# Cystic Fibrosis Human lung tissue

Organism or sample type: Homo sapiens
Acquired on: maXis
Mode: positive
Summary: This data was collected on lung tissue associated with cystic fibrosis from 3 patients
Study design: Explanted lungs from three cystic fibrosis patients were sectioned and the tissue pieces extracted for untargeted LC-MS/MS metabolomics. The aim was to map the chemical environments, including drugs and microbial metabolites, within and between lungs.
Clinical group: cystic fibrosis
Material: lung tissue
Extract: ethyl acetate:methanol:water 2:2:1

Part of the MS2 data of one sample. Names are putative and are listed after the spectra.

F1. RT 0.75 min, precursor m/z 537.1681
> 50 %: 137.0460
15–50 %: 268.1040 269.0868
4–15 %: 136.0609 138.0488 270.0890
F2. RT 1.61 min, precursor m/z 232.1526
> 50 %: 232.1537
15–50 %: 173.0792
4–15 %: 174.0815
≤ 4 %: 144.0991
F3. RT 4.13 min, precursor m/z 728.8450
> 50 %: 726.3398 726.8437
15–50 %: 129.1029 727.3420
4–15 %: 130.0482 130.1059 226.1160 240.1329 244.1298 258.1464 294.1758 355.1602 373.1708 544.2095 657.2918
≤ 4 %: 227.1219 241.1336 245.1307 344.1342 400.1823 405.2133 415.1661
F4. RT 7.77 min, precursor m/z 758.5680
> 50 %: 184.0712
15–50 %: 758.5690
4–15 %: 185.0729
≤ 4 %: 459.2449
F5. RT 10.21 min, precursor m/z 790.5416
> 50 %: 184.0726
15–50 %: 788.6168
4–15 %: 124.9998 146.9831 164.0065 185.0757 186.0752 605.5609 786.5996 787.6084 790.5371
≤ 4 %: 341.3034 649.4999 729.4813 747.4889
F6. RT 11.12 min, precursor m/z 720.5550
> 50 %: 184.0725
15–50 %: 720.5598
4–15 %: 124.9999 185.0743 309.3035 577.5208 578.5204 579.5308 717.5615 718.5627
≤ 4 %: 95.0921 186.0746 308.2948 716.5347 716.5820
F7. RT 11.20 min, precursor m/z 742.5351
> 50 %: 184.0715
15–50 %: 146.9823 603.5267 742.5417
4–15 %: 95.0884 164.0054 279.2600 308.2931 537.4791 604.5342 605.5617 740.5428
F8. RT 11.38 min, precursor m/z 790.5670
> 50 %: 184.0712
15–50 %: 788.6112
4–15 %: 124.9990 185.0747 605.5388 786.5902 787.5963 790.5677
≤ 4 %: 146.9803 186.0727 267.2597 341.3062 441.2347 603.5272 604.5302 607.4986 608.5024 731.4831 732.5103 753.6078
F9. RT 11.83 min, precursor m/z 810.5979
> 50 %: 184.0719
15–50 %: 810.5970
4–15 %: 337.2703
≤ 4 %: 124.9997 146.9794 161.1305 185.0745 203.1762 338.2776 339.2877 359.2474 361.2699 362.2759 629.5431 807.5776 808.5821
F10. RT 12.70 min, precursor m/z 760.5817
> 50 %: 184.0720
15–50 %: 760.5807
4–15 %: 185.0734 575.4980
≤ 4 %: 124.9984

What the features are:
F1 (537.1681): Ion formula C20H25N8O10+; adduct and structure open. Likely class: Purine nucleosides.
Structure candidates for C10H12N4O5 [2M+H]+, most likely first: Inosine, O=c1nc[nH]c2c1ncn2C1OC(CO)C(O)C1O 0.30; none of these 0.70
F2 (232.1526): Ion formula C11H22NO4+; adduct and structure open. Estimated probability 0.98.
Assigned peaks: 232.1537 = precursor; 173.0792 = C8H13O4+
F3 (728.8450): No confident match or formula.
F4 (758.5680): C42H81NO8P+; most likely C42H80NO8P as [M+H]+. No structure assigned. Likely class: Glycerophospholipids. Estimated probability 0.95.
F5 (790.5416): Tentative composition C45H77NO8P+.
Assigned peaks: 790.5371 = precursor; 605.5609 = C43H73O+; 146.9831 = C4H4O4P+
F6 (720.5550): Ion formula C39H79NO8P+; adduct and structure open. Likely class: Glycerophospholipids. Estimated probability 1.00.
Assigned peaks: 720.5598 = precursor; 579.5308 = C37H71O4+; 577.5208 = C37H69O4+
F7 (742.5351): Ion formula C39H78NNaO8P+; adduct and structure open. Likely class: Glycerophospholipids. Another ion of the same compound would help confirm this.
Assigned peaks: 742.5417 = precursor; 605.5617 = C36H78O4P+; 604.5342 = C38H70NO4+
F8 (790.5670): Ion formula C44H82NNaO7P+; adduct and structure open. Likely class: Glycerophospholipids. Another ion of the same compound would help confirm this.
F9 (810.5979): Lipid PC 38:4 (C46H84NO8P, [M+H]+); chains and positions are not fixed. Estimated probability 0.96.
Assigned peaks: 810.5970 = precursor; 337.2703 = C21H37O3+
F10 (760.5817): C42H83NO8P+; most likely C42H82NO8P as [M+H]+. No structure assigned. Likely class: Glycerophospholipids.
Assigned peaks: 760.5807 = precursor; 575.4980 = C37H67O4+
